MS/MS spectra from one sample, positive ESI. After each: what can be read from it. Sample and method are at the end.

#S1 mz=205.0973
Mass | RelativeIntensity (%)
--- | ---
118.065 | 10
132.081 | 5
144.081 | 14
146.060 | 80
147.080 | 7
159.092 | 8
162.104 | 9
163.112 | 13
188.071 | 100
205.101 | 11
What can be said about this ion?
[M+H]+, C11H12N2O2, NC(Cc1c[nH]c2ccccc12)C(=O)O, Tryptophan [level 2] Ambiguous: O=C(O)CNCc1c[nH]c2ccccc12 fits too. Retention 158 s.
Peaks:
- m/z 118.065 C8H8N+ loss of C3H5NO2
- m/z 132.081 C9H10N+ loss of C2H3NO2
- m/z 144.081 C10H10N+ loss of CH3NO2
- m/z 146.060 C9H8NO+ loss of C2H5NO
- m/z 159.092 C10H11N2+ loss of CH2O2
- m/z 188.071 C11H10NO2+ loss of NH3

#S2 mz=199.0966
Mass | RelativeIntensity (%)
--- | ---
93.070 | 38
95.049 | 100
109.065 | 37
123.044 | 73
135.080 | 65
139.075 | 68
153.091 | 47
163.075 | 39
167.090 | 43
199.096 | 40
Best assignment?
Composition C10H15O4+; not identified further. Estimated probability 1.00. Retention 132 s.
Peaks:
- m/z 93.070 C7H9+ loss of C3H6O4
- m/z 95.049 C6H7O+ loss of C4H8O3
- m/z 109.065 C7H9O+ loss of C3H6O3
- m/z 123.044 C7H7O2+ loss of C3H8O2
- m/z 135.080 C9H11O+ loss of CH2O2 + H2O
- m/z 139.075 C8H11O2+ loss of C2H4O2
- m/z 153.091 C9H13O2+ loss of CH2O2
- m/z 163.075 C10H11O2+ loss of 2 H2O
- m/z 199.096 C10H15O4+ precursor

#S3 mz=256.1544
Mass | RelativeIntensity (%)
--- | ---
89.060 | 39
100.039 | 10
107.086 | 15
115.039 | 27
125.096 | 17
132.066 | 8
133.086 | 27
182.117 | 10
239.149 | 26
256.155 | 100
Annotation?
C13H22NO4+; most likely C13H21NO4 as [M+H]+. No structure assigned. Estimated probability 0.78. Retention 153 s.
Peaks:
- m/z 89.060 C4H9O2+ loss of C9H13NO2
- m/z 100.039 C4H6NO2+ loss of C9H16O2
- m/z 107.086 C8H11+ loss of C5H11NO4
- m/z 115.039 C5H7O3+ loss of C8H15NO
- m/z 125.096 C8H13O+ loss of C5H9NO3
- m/z 132.066 C5H10NO3+ loss of C8H12O
- m/z 182.117 C10H16NO2+ loss of C3H6O2
- m/z 256.155 C13H22NO4+ precursor

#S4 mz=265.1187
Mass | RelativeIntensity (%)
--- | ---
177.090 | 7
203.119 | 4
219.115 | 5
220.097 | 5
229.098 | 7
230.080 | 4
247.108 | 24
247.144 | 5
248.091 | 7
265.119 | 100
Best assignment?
Composition C13H17N2O4+; not identified further. Estimated probability 0.99. Retention 120 s.
Peaks:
- m/z 177.090 C11H13O2+ loss of C2H4N2O2
- m/z 203.119 C12H15N2O+ loss of CH2O3
- m/z 220.097 C12H14NO3+ loss of CH3NO
- m/z 229.098 C13H13N2O2+ loss of 2 H2O
- m/z 230.080 C13H12NO3+ loss of H2O + NH3
- m/z 247.108 C13H15N2O3+ loss of H2O
- m/z 248.091 C13H14NO4+ loss of NH3
- m/z 265.119 C13H17N2O4+ precursor

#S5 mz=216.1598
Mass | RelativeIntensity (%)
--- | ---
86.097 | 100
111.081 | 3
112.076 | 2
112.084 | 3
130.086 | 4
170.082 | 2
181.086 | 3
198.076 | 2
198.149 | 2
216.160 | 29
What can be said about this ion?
C11H22NO3+; most likely C11H21NO3 as [M+H]+. No structure assigned. Estimated probability 0.88. Retention 119 s.
Possible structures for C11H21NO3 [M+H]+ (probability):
- CC(=O)CC(C)NC(CC(C)C)C(=O)O (8%)
- Ethyl 3-(N-butylacetamido)propionate, CCCCN(CCC(=O)OCC)C(C)=O (5%)
- 4-methyl-2-(pentanoylamino)pentanoic acid, CCCCC(=O)NC(CC(C)C)C(=O)O (in silico) (3%)
- not listed (84%)
Peaks:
- m/z 86.097 C5H12N+ loss of C6H10O3
- m/z 216.160 C11H22NO3+ precursor

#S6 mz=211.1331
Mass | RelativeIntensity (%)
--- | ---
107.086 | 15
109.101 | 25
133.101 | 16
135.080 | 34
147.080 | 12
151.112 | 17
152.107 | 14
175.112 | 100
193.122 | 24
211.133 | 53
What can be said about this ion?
Composition C12H19O3+; not identified further. Estimated probability 1.00. Retention 166 s.
Peaks:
- m/z 107.086 C8H11+ loss of C4H8O3
- m/z 109.101 C8H13+ loss of C4H6O3
- m/z 135.080 C9H11O+ loss of C3H8O2
- m/z 147.080 C10H11O+ loss of C2H8O2
- m/z 151.112 C10H15O+ loss of C2H4O2
- m/z 175.112 C12H15O+ loss of 2 H2O
- m/z 193.122 C12H17O2+ loss of H2O
- m/z 211.133 C12H19O3+ precursor

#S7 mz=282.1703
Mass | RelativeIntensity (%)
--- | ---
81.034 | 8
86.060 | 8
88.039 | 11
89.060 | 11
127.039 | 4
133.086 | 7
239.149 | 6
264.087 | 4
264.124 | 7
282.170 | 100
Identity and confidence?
Composition C15H24NO4+; not identified further. Estimated probability 1.00. Retention 170 s.
Peaks:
- m/z 81.034 C5H5O+
- m/z 86.060 C4H8NO+ loss of C11H16O3
- m/z 88.039 C3H6NO2+ loss of C12H18O2
- m/z 127.039 C6H7O3+ loss of C9H17NO
- m/z 282.170 C15H24NO4+ precursor

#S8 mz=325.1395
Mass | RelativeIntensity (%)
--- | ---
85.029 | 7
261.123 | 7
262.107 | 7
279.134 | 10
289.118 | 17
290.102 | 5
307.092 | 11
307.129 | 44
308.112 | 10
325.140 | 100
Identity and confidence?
Composition C15H21N2O6+; not identified further. Estimated probability 0.99. Retention 124 s.
Peaks:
- m/z 85.029 C4H5O2+
- m/z 261.123 C14H17N2O3+ loss of CH2O2 + H2O
- m/z 262.107 C14H16NO4+ loss of CH5NO2
- m/z 279.134 C14H19N2O4+ loss of CH2O2
- m/z 289.118 C15H17N2O4+ loss of 2 H2O
- m/z 290.102 C15H16NO5+ loss of H2O + NH3
- m/z 307.129 C15H19N2O5+ loss of H2O
- m/z 325.140 C15H21N2O6+ precursor

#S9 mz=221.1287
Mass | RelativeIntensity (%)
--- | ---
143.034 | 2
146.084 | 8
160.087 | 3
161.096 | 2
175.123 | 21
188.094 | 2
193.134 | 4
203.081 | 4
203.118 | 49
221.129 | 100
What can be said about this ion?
C12H17N2O2+; most likely C12H16N2O2 as [M+H]+. No structure assigned. Estimated probability 0.75. Retention 146 s.
Peaks:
- m/z 146.084 C9H10N2+•
- m/z 161.096 C11H13O+ loss of CH4N2O
- m/z 175.123 C11H15N2+ loss of CH2O2
- m/z 193.134 C11H17N2O+ loss of CO
- m/z 203.118 C12H15N2O+ loss of H2O
- m/z 221.129 C12H17N2O2+ precursor

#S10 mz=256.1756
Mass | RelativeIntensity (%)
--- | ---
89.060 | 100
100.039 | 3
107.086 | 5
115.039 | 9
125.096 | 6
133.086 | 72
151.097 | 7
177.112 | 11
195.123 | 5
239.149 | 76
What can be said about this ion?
C10H22O6, seen as [M+NH4]+; assigned to pentaethylene glycol, OCCOCCOCCOCCOCCO. Estimated probability 0.91. Retention 151 s.
Possible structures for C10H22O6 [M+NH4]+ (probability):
- pentaethylene glycol, OCCOCCOCCOCCOCCO (91%)
- not listed (9%)
Peaks:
- m/z 89.060 C4H9O2+ loss of C6H17NO4
- m/z 107.086 C8H11+ loss of C2H15NO6
- m/z 115.039 C5H7O3+ loss of C5H19NO3
- m/z 125.096 C8H13O+ loss of C2H13NO5
- m/z 151.097 C6H15O4+ loss of C4H11NO2
- m/z 177.112 C8H17O4+ loss of C2H9NO2
- m/z 195.123 C8H19O5+ loss of C2H7NO
- m/z 239.149 C10H23O6+ loss of NH3

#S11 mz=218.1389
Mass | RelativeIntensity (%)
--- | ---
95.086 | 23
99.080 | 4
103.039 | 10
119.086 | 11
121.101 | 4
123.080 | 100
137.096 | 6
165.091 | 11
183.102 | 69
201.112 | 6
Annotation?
Composition C10H20NO4+; not identified further. Estimated probability 1.00. Retention 155 s.
Peaks:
- m/z 95.086 C7H11+ loss of C3H9NO4
- m/z 103.039 C4H7O3+ loss of C6H13NO
- m/z 119.086 C9H11+ loss of CH9NO4
- m/z 137.096 C9H13O+ loss of CH7NO3
- m/z 165.091 C10H13O2+ loss of 2 H2O + NH3
- m/z 183.102 C10H15O3+ loss of H2O + NH3
- m/z 201.112 C10H17O4+ loss of NH3

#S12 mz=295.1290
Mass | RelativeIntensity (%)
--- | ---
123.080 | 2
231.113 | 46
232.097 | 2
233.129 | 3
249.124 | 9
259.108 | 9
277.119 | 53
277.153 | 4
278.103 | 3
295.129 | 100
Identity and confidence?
Composition C14H19N2O5+; not identified further. Estimated probability 1.00. Retention 152 s.
Peaks:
- m/z 231.113 C13H15N2O2+ loss of CH2O2 + H2O
- m/z 232.097 C13H14NO3+ loss of CH5NO2
- m/z 233.129 C13H17N2O2+ loss of CH2O3
- m/z 249.124 C13H17N2O3+ loss of CH2O2
- m/z 259.108 C14H15N2O3+ loss of 2 H2O
- m/z 277.119 C14H17N2O4+ loss of H2O
- m/z 278.103 C14H16NO5+ loss of NH3
- m/z 295.129 C14H19N2O5+ precursor

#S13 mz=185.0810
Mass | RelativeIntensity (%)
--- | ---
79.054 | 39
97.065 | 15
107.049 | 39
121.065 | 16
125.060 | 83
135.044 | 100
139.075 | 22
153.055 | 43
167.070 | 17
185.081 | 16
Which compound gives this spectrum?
Composition C9H13O4+; not identified further. Estimated probability 1.00. Retention 165 s.
Peaks:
- m/z 79.054 C6H7+ loss of C3H6O4
- m/z 97.065 C6H9O+ loss of C3H4O3
- m/z 107.049 C7H7O+ loss of C2H6O3
- m/z 121.065 C8H9O+ loss of CH2O2 + H2O
- m/z 125.060 C7H9O2+ loss of C2H4O2
- m/z 135.044 C8H7O2+ loss of CH6O2
- m/z 139.075 C8H11O2+ loss of CH2O2
- m/z 153.055 C8H9O3+ loss of CH4O
- m/z 167.070 C9H11O3+ loss of H2O
- m/z 185.081 C9H13O4+ precursor

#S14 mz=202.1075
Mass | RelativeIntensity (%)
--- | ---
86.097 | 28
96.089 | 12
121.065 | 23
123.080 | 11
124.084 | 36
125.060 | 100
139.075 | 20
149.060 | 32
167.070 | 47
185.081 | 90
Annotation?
Composition C9H16NO4+; not identified further. Estimated probability 1.00. Retention 157 s.
Peaks:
- m/z 121.065 C8H9O+ loss of CH7NO3
- m/z 125.060 C7H9O2+ loss of C2H7NO2
- m/z 139.075 C8H11O2+ loss of CH5NO2
- m/z 149.060 C9H9O2+ loss of 2 H2O + NH3
- m/z 167.070 C9H11O3+ loss of H2O + NH3
- m/z 185.081 C9H13O4+ loss of NH3

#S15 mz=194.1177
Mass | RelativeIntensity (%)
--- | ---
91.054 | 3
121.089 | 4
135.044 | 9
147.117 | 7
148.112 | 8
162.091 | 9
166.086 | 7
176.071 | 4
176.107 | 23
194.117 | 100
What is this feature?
Composition C11H16NO2+; not identified further. Estimated probability 1.00. Retention 123 s.
Peaks:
- m/z 91.054 C7H7+ loss of C4H9NO2
- m/z 135.044 C8H7O2+ loss of C3H9N
- m/z 148.112 C10H14N+ loss of CH2O2
- m/z 162.091 C10H12NO+ loss of CH4O
- m/z 166.086 C9H12NO2+ loss of C2H4
- m/z 176.107 C11H14NO+ loss of H2O
- m/z 194.117 C11H16NO2+ precursor

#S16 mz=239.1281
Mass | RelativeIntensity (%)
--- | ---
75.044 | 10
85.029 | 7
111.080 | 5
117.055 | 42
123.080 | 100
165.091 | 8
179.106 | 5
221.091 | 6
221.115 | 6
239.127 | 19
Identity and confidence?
C13H19O4+; most likely C13H18O4 as [M+H]+. No structure assigned. Estimated probability 0.81. Retention 94 s.
Peaks:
- m/z 75.044 C3H7O2+ loss of C10H12O2
- m/z 85.029 C4H5O2+ loss of C9H14O2
- m/z 111.080 C7H11O+ loss of C6H8O3
- m/z 117.055 C5H9O3+ loss of C8H10O
- m/z 165.091 C10H13O2+ loss of C3H6O2
- m/z 179.106 C11H15O2+ loss of C2H4O2
- m/z 239.127 C13H19O4+ precursor

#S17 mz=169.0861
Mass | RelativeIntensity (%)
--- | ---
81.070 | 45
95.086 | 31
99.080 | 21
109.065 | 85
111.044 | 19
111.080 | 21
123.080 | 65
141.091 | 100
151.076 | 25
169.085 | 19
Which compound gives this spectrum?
Composition C9H13O3+; not identified further. Estimated probability 1.00. Retention 136 s.
Peaks:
- m/z 81.070 C6H9+ loss of C3H4O3
- m/z 95.086 C7H11+ loss of C2H2O3
- m/z 99.080 C6H11O+ loss of C3H2O2
- m/z 109.065 C7H9O+ loss of C2H4O2
- m/z 111.044 C6H7O2+ loss of C3H6O
- m/z 111.080 C7H11O+ loss of C2H2O2
- m/z 141.091 C8H13O2+ loss of CO
- m/z 151.076 C9H11O2+ loss of H2O
- m/z 169.085 C9H13O3+ precursor

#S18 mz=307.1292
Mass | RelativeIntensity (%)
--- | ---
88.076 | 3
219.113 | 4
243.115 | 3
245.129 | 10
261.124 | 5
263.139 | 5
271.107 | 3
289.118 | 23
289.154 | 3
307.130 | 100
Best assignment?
Composition C15H19N2O5+; not identified further. Estimated probability 0.99. Retention 133 s.
Peaks:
- m/z 88.076 C4H10NO+
- m/z 219.113 C12H15N2O2+ loss of C3H4O3
- m/z 245.129 C14H17N2O2+ loss of CH2O3
- m/z 261.124 C14H17N2O3+ loss of CH2O2
- m/z 263.139 C14H19N2O3+ loss of CO2
- m/z 271.107 C15H15N2O3+ loss of 2 H2O
- m/z 289.118 C15H17N2O4+ loss of H2O
- m/z 307.130 C15H19N2O5+ precursor

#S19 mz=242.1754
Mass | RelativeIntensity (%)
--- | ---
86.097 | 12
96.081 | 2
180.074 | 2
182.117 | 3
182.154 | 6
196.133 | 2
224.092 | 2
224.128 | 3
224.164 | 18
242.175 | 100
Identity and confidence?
Composition C13H24NO3+; not identified further. Estimated probability 0.97. Retention 129 s.
Peaks:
- m/z 86.097 C5H12N+ loss of C8H12O3
- m/z 96.081 C6H10N+ loss of C7H14O3
- m/z 182.117 C10H16NO2+ loss of C3H8O
- m/z 182.154 C11H20NO+ loss of C2H4O2
- m/z 196.133 C11H18NO2+ loss of C2H6O
- m/z 224.164 C13H22NO2+ loss of H2O
- m/z 242.175 C13H24NO3+ precursor

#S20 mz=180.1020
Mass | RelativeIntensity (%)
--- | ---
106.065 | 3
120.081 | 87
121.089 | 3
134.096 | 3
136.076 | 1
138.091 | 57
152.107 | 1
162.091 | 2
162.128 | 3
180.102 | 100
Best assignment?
Composition C10H14NO2+; not identified further. Estimated probability 1.00. Retention 137 s.
Peaks:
- m/z 120.081 C8H10N+ loss of C2H4O2
- m/z 138.091 C8H12NO+ loss of C2H2O
- m/z 180.102 C10H14NO2+ precursor

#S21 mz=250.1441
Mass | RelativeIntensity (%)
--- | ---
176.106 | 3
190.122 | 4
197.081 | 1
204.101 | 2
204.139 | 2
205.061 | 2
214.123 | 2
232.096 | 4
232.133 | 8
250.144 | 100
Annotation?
Composition C14H20NO3+; not identified further. Estimated probability 0.99. Retention 120 s.
Peaks:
- m/z 176.106 C11H14NO+ loss of C3H6O2
- m/z 190.122 C12H16NO+ loss of C2H4O2
- m/z 204.101 C12H14NO2+ loss of C2H6O
- m/z 204.139 C13H18NO+ loss of CH2O2
- m/z 214.123 C14H16NO+ loss of 2 H2O
- m/z 232.133 C14H18NO2+ loss of H2O
- m/z 250.144 C14H20NO3+ precursor

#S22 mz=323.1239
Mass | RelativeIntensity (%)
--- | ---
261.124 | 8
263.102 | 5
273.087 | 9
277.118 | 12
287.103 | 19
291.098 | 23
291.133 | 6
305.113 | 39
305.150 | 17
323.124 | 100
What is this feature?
Composition C15H19N2O6+; not identified further. Estimated probability 0.99. Retention 168 s.
Peaks:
- m/z 261.124 C14H17N2O3+ loss of CH2O3
- m/z 263.102 C13H15N2O4+ loss of C2H4O2
- m/z 273.087 C14H13N2O4+ loss of CH6O2
- m/z 277.118 C14H17N2O4+ loss of CH2O2
- m/z 287.103 C15H15N2O4+ loss of 2 H2O
- m/z 291.098 C14H15N2O5+ loss of CH4O
- m/z 305.113 C15H17N2O5+ loss of H2O
- m/z 323.124 C15H19N2O6+ precursor

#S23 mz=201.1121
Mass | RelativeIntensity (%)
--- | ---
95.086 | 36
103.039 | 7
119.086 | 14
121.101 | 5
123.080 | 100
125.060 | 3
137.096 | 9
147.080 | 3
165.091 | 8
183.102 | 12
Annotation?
Composition C10H17O4+; not identified further. Estimated probability 0.99. Retention 151 s.
Peaks:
- m/z 95.086 C7H11+ loss of C3H6O4
- m/z 103.039 C4H7O3+ loss of C6H10O
- m/z 119.086 C9H11+ loss of CH6O4
- m/z 137.096 C9H13O+ loss of CH2O2 + H2O
- m/z 165.091 C10H13O2+ loss of 2 H2O
- m/z 183.102 C10H15O3+ loss of H2O

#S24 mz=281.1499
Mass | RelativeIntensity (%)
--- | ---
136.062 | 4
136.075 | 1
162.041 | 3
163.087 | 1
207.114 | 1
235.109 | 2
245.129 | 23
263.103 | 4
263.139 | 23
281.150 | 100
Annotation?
Composition C14H21N2O4+; not identified further. Estimated probability 0.99. Retention 136 s.
Possible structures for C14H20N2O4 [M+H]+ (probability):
- NCCCC(NC(Cc1ccccc1)C(=O)O)C(=O)O (16%)
- 2,5-bis(propylamino)terephthalic acid, CCCNc1cc(C(=O)O)c(NCCC)cc1C(=O)O (9%)
- not listed (75%)
Peaks:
- m/z 136.062 C7H8N2O+•
- m/z 136.075 C8H10NO+ loss of C6H11NO3
- m/z 163.087 C9H11N2O+ loss of C5H10O3
- m/z 245.129 C14H17N2O2+ loss of 2 H2O
- m/z 263.139 C14H19N2O3+ loss of H2O
- m/z 281.150 C14H21N2O4+ precursor

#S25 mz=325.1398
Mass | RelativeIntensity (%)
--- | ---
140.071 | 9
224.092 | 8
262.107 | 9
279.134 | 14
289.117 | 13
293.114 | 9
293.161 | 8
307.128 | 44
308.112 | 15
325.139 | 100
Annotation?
Composition C15H21N2O6+; not identified further. Estimated probability 0.98. Retention 159 s.
Peaks:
- m/z 140.071 C7H10NO2+ loss of C8H11NO4
- m/z 224.092 C11H14NO4+ loss of C4H7NO2
- m/z 262.107 C14H16NO4+ loss of CH5NO2
- m/z 279.134 C14H19N2O4+ loss of CH2O2
- m/z 293.114 C14H17N2O5+ loss of CH4O
- m/z 307.128 C15H19N2O5+ loss of H2O
- m/z 325.139 C15H21N2O6+ precursor

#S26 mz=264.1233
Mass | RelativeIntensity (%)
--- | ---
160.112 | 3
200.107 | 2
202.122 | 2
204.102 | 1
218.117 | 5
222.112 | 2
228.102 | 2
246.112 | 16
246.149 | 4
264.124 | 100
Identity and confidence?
Composition C14H18NO4+; not identified further. Estimated probability 1.00. Retention 125 s.
Peaks:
- m/z 160.112 C11H14N+ loss of C3H4O4
- m/z 200.107 C13H14NO+ loss of CH2O2 + H2O
- m/z 202.122 C13H16NO+ loss of CH2O3
- m/z 204.102 C12H14NO2+ loss of C2H4O2
- m/z 218.117 C13H16NO2+ loss of CH2O2
- m/z 222.112 C12H16NO3+ loss of C2H2O
- m/z 228.102 C14H14NO2+ loss of 2 H2O
- m/z 246.112 C14H16NO3+ loss of H2O
- m/z 264.124 C14H18NO4+ precursor

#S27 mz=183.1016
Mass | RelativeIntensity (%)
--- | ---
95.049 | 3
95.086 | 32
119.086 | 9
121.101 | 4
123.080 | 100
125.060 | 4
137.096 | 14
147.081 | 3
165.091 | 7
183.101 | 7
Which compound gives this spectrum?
Composition C10H15O3+; not identified further. Estimated probability 1.00. Retention 153 s.
Peaks:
- m/z 95.086 C7H11+ loss of C3H4O3
- m/z 119.086 C9H11+ loss of CH2O2 + H2O
- m/z 137.096 C9H13O+ loss of CH2O2
- m/z 165.091 C10H13O2+ loss of H2O
- m/z 183.101 C10H15O3+ precursor

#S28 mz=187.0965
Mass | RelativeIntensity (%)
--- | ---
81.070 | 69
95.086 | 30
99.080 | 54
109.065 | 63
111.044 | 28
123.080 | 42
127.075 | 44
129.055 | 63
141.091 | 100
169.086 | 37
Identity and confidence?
Composition C9H15O4+; not identified further. Estimated probability 1.00. Retention 148 s.
Peaks:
- m/z 81.070 C6H9+ loss of C3H6O4
- m/z 95.086 C7H11+ loss of C2H4O4
- m/z 99.080 C6H11O+ loss of C3H4O3
- m/z 109.065 C7H9O+ loss of C2H6O3
- m/z 111.044 C6H7O2+ loss of C3H8O2
- m/z 127.075 C7H11O2+ loss of C2H4O2
- m/z 129.055 C6H9O3+ loss of C3H6O
- m/z 141.091 C8H13O2+ loss of CH2O2
- m/z 169.086 C9H13O3+ loss of H2O

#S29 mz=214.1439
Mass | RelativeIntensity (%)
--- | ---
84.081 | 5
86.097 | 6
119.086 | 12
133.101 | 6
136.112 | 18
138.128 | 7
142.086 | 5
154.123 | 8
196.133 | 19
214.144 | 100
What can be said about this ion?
Composition C11H20NO3+; not identified further. Estimated probability 1.00. Retention 145 s.
Peaks:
- m/z 84.081 C5H10N+ loss of C6H10O3
- m/z 86.097 C5H12N+ loss of C6H8O3
- m/z 119.086 C9H11+ loss of C2H9NO3
- m/z 136.112 C9H14N+ loss of C2H6O3
- m/z 138.128 C9H16N+ loss of C2H4O3
- m/z 142.086 C7H12NO2+ loss of C4H8O
- m/z 154.123 C9H16NO+ loss of C2H4O2
- m/z 196.133 C11H18NO2+ loss of H2O
- m/z 214.144 C11H20NO3+ precursor

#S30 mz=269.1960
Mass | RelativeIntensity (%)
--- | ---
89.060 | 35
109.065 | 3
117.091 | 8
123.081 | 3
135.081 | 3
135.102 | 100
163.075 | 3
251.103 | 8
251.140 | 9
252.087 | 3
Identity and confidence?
Composition C12H29O6+; not identified further. Estimated probability 0.98. Retention 140 s.
Peaks:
- m/z 89.060 C4H9O2+ loss of C8H20O4
- m/z 117.091 C6H13O2+ loss of C6H16O4
- m/z 135.102 C6H15O3+ loss of C6H14O3

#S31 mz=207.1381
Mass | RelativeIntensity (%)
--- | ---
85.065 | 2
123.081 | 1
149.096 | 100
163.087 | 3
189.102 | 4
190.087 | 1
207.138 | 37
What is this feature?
Composition C13H19O2+; not identified further. Estimated probability 1.00. Retention 146 s.
Peaks:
- m/z 149.096 C10H13O+ loss of C3H6O
- m/z 207.138 C13H19O2+ precursor

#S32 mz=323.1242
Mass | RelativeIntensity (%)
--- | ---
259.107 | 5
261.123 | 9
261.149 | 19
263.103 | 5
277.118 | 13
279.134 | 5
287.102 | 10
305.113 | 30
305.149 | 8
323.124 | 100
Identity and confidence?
Composition C15H19N2O6+; not identified further. Estimated probability 0.99. Retention 116 s.
Peaks:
- m/z 259.107 C14H15N2O3+ loss of CH2O2 + H2O
- m/z 261.123 C14H17N2O3+ loss of CH2O3
- m/z 263.103 C13H15N2O4+ loss of C2H4O2
- m/z 277.118 C14H17N2O4+ loss of CH2O2
- m/z 279.134 C14H19N2O4+ loss of CO2
- m/z 287.102 C15H15N2O4+ loss of 2 H2O
- m/z 305.113 C15H17N2O5+ loss of H2O
- m/z 323.124 C15H19N2O6+ precursor

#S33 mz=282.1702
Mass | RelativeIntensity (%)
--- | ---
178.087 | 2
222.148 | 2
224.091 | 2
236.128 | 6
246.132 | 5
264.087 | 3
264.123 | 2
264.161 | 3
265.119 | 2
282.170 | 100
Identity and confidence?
Composition C15H24NO4+; not identified further. Estimated probability 0.96. Retention 125 s.
Peaks:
- m/z 178.087 C10H12NO2+ loss of C5H12O2
- m/z 222.148 C13H20NO2+ loss of C2H4O2
- m/z 224.091 C11H14NO4+ loss of C4H10
- m/z 236.128 C13H18NO3+ loss of C2H6O
- m/z 282.170 C15H24NO4+ precursor

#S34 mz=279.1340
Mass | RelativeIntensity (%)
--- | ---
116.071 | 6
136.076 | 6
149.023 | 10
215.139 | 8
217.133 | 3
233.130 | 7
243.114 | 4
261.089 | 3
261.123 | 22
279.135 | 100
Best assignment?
Composition C14H19N2O4+; not identified further. Estimated probability 0.95. Retention 129 s.
Peaks:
- m/z 116.071 C5H10NO2+ loss of C9H9NO2
- m/z 136.076 C8H10NO+ loss of C6H9NO3
- m/z 149.023 C8H5O3+ loss of C6H14N2O
- m/z 217.133 C13H17N2O+ loss of CH2O3
- m/z 261.123 C14H17N2O3+ loss of H2O
- m/z 279.135 C14H19N2O4+ precursor

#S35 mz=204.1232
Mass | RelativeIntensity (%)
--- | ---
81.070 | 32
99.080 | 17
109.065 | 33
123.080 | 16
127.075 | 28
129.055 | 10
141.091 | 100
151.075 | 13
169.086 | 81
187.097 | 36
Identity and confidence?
C9H18NO4+; most likely C9H14O4 as [M+NH4]+. No structure assigned. Estimated probability 0.94. Retention 147 s.
Peaks:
- m/z 81.070 C6H9+ loss of C3H9NO4
- m/z 99.080 C6H11O+ loss of C3H7NO3
- m/z 109.065 C7H9O+ loss of C2H9NO3
- m/z 127.075 C7H11O2+ loss of C2H7NO2
- m/z 129.055 C6H9O3+ loss of C3H9NO
- m/z 141.091 C8H13O2+ loss of CH5NO2
- m/z 151.075 C9H11O2+ loss of 2 H2O + NH3
- m/z 169.086 C9H13O3+ loss of H2O + NH3
- m/z 187.097 C9H15O4+ loss of NH3

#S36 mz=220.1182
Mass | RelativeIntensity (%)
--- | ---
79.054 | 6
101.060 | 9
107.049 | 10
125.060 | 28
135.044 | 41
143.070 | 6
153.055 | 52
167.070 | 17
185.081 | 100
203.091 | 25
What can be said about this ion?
C9H18NO5+; most likely C9H14O5 as [M+NH4]+. No structure assigned. Estimated probability 0.98. Retention 167 s.
Peaks:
- m/z 79.054 C6H7+ loss of C3H11NO5
- m/z 101.060 C5H9O2+ loss of C4H9NO3
- m/z 107.049 C7H7O+ loss of C2H11NO4
- m/z 125.060 C7H9O2+ loss of C2H9NO3
- m/z 135.044 C8H7O2+ loss of CH11NO3
- m/z 143.070 C7H11O3+ loss of C2H7NO2
- m/z 153.055 C8H9O3+ loss of CH9NO2
- m/z 167.070 C9H11O3+ loss of 2 H2O + NH3
- m/z 185.081 C9H13O4+ loss of H2O + NH3
- m/z 203.091 C9H15O5+ loss of NH3

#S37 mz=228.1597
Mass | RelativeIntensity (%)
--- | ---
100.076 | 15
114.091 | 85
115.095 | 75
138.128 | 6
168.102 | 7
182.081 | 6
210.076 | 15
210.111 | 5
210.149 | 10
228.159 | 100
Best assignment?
Composition C12H22NO3+; not identified further. Estimated probability 0.99. Retention 160 s.
Peaks:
- m/z 100.076 C5H10NO+ loss of C7H12O2
- m/z 114.091 C6H12NO+ loss of C6H10O2
- m/z 138.128 C9H16N+ loss of C3H6O3
- m/z 168.102 C9H14NO2+ loss of C3H8O
- m/z 210.149 C12H20NO2+ loss of H2O
- m/z 228.159 C12H22NO3+ precursor

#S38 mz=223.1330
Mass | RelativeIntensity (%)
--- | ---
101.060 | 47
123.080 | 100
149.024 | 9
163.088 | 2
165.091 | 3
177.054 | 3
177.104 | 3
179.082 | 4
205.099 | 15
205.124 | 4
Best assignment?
C13H19O3+; most likely C13H18O3 as [M+H]+. No structure assigned. Estimated probability 0.96. Retention 92 s.
Peaks:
- m/z 101.060 C5H9O2+ loss of C8H10O

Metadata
Source given for the study: environmental samples
Acquired on: Q Exactive
Preparation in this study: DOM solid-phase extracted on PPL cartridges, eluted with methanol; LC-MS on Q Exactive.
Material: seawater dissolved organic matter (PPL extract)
Setting: water depth 18 m
Extract: PPL solid-phase extraction, methanol
Title: DOM - Patagonia Fjord
Tags: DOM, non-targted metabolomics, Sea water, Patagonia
